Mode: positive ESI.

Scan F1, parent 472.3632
472.3632 = 100.0 (C26H50NO6+ (precursor));
74.0970 = 60.8 (C4H12N+);
449.0521 = 15.6;
236.1489 = 10.8;
405.0615 = 9.9;
58.0658 = 9.5 (C3H8N+);
105.0702 = 9.4 (C8H9+);
144.1016 = 8.7 (C7H14NO2+);
100.1123 = 7.4 (C6H14N+);
57.0705 = 6.7 (C4H9+)
Annotation: lyso-DGTS or lyso-DGTA betaine lipid; LDGTS 16:1; C26H49NO6; [M+H]+. RT = 549 s

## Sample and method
Source given for the study: environmental samples
MS platform: Q Exactive HF
Preparation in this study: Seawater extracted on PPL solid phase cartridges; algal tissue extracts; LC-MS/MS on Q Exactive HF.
Sample metadata: material: seawater dissolved organic matter; extract: PPL solid phase extraction; setting: kelp forest site 1; water position: Benthos
Study: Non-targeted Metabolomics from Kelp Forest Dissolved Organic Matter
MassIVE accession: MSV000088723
